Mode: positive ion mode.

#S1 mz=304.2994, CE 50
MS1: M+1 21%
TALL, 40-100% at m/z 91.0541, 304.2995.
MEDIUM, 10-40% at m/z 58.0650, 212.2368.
[M]+ of C21H38N: Benzododecinium, CCCCCCCCCCCC[N+](C)(C)Cc1ccccc1, or an isomer much like it. Likely class: Benzene and substituted derivatives. Confidence 0.97. It comes off at 30 s.
Structure candidates for C21H38N [M]+, most likely first: 0.97 Benzododecinium, CCCCCCCCCCCC[N+](C)(C)Cc1ccccc1; 0.03 something else

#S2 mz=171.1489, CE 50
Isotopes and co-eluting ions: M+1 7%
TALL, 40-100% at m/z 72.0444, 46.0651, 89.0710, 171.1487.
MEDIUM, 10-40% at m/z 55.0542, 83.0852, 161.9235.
C9H18N2O, seen as [M+H]+; assigned to 3-Cyclohexyl-1,1-dimethylurea, CN(C)C(=O)NC1CCCCC1. Likely class: Organic carbonic acids and derivatives. Confidence 0.92. It comes off at 30 s.
Structure candidates for C9H18N2O [M+H]+, most likely first: 0.92 3-Cyclohexyl-1,1-dimethylurea, CN(C)C(=O)NC1CCCCC1; 0.08 something else

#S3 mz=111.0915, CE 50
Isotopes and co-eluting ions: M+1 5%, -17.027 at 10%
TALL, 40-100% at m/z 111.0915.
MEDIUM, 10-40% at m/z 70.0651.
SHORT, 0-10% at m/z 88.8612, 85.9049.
Composition C6H11N2+; not identified further. Confidence 0.99. It comes off at 31 s.

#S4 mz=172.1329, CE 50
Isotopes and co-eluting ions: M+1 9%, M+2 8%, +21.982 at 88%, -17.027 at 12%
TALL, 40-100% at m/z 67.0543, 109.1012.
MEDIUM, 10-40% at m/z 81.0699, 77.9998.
Composition C9H18NO2+; not identified further. Confidence 1.00. It comes off at 31 s.

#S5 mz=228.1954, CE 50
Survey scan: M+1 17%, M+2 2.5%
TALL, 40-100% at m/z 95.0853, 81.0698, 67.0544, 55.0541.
Composition C13H26NO2+; not identified further. Confidence 1.00. It comes off at 32 s.

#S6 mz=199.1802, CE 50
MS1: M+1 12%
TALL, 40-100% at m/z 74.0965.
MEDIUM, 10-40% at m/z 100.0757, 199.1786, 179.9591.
Likely formula C11H22N2O ([M+H]+, ion C11H23N2O+). Likely class: Organic carbonic acids and derivatives. Confidence 0.90. It comes off at 33 s.
Structure candidates for C11H22N2O [M+H]+, most likely first: 0.37 3-cyclohexyl-1,1-diethylurea, CCN(CC)C(=O)NC1CCCCC1; 0.63 something else

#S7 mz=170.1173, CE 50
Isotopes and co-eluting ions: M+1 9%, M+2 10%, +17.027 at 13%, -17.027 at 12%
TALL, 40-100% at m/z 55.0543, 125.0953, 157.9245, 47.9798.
Composition C9H16NO2+; not identified further. Confidence 0.97. It comes off at 33 s.

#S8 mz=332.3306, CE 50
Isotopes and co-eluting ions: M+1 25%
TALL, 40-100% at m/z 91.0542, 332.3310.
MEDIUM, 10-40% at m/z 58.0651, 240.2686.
Composition C23H42N+; not identified further. Likely class: Benzene and substituted derivatives. Confidence 1.00. It comes off at 33 s.

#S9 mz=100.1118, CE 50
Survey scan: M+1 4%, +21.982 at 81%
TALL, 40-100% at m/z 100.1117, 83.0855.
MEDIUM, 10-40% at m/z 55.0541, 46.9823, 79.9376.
Composition C6H14N+; not identified further. Confidence 1.00. It comes off at 34 s.

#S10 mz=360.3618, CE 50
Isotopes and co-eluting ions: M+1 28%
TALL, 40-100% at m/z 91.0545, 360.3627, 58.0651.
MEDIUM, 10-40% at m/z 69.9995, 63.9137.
Composition C25H46N+; not identified further. Confidence 1.00. It comes off at 34 s.

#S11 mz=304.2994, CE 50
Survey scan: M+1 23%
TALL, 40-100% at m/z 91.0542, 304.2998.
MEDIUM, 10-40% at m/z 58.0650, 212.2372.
Composition C21H38N+; not identified further. Likely class: Benzene and substituted derivatives. Confidence 1.00. It comes off at 34 s.

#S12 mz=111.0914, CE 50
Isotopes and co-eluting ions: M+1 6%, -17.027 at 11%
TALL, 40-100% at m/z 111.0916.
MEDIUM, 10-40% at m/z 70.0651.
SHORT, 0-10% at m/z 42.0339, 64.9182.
Composition C6H11N2+; not identified further. Confidence 0.99. It comes off at 35 s.

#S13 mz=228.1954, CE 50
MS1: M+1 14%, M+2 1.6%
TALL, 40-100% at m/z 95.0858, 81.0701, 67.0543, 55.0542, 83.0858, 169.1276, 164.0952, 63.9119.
Composition C13H26NO2+; not identified further. Confidence 1.00. It comes off at 36 s.

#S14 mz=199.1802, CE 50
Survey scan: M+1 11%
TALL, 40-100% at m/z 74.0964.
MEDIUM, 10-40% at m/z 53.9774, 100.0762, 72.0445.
Likely formula C11H22N2O ([M+H]+, ion C11H23N2O+). Likely class: Organic carbonic acids and derivatives. Confidence 0.93. It comes off at 37 s.
Structure candidates for C11H22N2O [M+H]+, most likely first: 0.20 3-cyclohexyl-1,1-diethylurea, CCN(CC)C(=O)NC1CCCCC1; 0.80 something else

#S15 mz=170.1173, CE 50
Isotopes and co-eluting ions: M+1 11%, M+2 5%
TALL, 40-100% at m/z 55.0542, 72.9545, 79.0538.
Composition C9H16NO2+; not identified further. Confidence 0.99. It comes off at 37 s.

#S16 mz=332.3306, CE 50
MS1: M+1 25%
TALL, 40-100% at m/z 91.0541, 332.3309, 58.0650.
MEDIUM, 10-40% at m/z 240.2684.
[M]+ of C23H42N: Benzyl-dimethyl-tetradecylammonium, CCCCCCCCCCCCCC[N+](C)(C)Cc1ccccc1, or an isomer much like it. Likely class: Benzene and substituted derivatives. Confidence 0.97. It comes off at 38 s.
Structure candidates for C23H42N [M]+, most likely first: 0.97 Benzyl-dimethyl-tetradecylammonium, CCCCCCCCCCCCCC[N+](C)(C)Cc1ccccc1; 0.03 something else

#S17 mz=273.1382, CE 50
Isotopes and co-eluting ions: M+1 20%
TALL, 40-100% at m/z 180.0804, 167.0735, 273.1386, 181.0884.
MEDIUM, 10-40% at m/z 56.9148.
Composition C19H17N2+; not identified further. Confidence 0.93. It comes off at 38 s.
Structure candidates, most likely first: 0.07 N,N'-diphenylbenzenecarboximidamide, c1ccc(N=C(Nc2ccccc2)c2ccccc2)cc1 as [M+H]+; 0.03 1-methyl-9-(1-methylpyridin-1-ium-2-yl)carbazole, Cc1cccc2c3ccccc3n(-c3cccc[n+]3C)c12 as [M]+; 0.90 something else

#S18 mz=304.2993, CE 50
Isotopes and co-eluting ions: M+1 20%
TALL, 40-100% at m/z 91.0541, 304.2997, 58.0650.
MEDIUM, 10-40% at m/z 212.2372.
[M]+ of C21H38N: Benzododecinium, CCCCCCCCCCCC[N+](C)(C)Cc1ccccc1, or an isomer much like it. Likely class: Benzene and substituted derivatives. Confidence 0.97. It comes off at 39 s.
Structure candidates for C21H38N [M]+, most likely first: 0.97 Benzododecinium, CCCCCCCCCCCC[N+](C)(C)Cc1ccccc1; 0.03 something else

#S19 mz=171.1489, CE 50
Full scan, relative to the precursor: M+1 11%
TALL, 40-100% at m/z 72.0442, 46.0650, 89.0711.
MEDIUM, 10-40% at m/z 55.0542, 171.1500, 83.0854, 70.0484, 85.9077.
C9H18N2O, seen as [M+H]+; assigned to 3-Cyclohexyl-1,1-dimethylurea, CN(C)C(=O)NC1CCCCC1. Confidence 0.92. It comes off at 39 s.
Structure candidates for C9H18N2O [M+H]+, most likely first: 0.92 3-Cyclohexyl-1,1-dimethylurea, CN(C)C(=O)NC1CCCCC1; 0.08 something else

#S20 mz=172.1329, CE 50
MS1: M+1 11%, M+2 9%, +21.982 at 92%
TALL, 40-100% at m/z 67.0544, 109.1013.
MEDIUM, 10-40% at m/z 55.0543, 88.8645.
Composition C9H18NO2+; not identified further. Confidence 1.00. It comes off at 40 s.

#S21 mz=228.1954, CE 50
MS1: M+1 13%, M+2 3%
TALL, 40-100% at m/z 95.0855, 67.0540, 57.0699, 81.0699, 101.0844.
Composition C13H26NO2+; not identified further. Confidence 0.99. It comes off at 41 s.

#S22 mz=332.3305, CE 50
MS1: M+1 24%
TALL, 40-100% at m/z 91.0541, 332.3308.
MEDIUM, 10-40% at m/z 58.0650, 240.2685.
[M]+ of C23H42N: Benzyl-dimethyl-tetradecylammonium, CCCCCCCCCCCCCC[N+](C)(C)Cc1ccccc1, or an isomer much like it. Likely class: Benzene and substituted derivatives. Confidence 0.97. It comes off at 43 s.
Structure candidates for C23H42N [M]+, most likely first: 0.97 Benzyl-dimethyl-tetradecylammonium, CCCCCCCCCCCCCC[N+](C)(C)Cc1ccccc1; 0.03 something else

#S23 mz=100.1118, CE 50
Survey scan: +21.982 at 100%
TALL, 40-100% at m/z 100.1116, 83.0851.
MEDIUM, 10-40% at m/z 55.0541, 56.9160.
Composition C6H14N+; not identified further. Confidence 1.00. It comes off at 43 s.

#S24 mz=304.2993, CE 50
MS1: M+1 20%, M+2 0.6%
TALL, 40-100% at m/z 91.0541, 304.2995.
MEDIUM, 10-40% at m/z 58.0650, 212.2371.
Composition C21H38N+; not identified further. Likely class: Benzene and substituted derivatives. Confidence 1.00. It comes off at 44 s.

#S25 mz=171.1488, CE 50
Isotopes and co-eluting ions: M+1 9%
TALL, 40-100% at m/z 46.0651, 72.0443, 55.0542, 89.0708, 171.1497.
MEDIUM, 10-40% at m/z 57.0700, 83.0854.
C9H18N2O, seen as [M+H]+; assigned to 3-Cyclohexyl-1,1-dimethylurea, CN(C)C(=O)NC1CCCCC1. Likely class: Organic carbonic acids and derivatives. Confidence 0.92. It comes off at 44 s.
Structure candidates for C9H18N2O [M+H]+, most likely first: 0.92 3-Cyclohexyl-1,1-dimethylurea, CN(C)C(=O)NC1CCCCC1; 0.08 something else

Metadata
Organism: Homo sapiens (uninfected)
Acquired on: Thermo Orbitrap Exploris 240
Dose: 41 µM
Time: 8 h
Health: uninfected
Material: red blood cells
Run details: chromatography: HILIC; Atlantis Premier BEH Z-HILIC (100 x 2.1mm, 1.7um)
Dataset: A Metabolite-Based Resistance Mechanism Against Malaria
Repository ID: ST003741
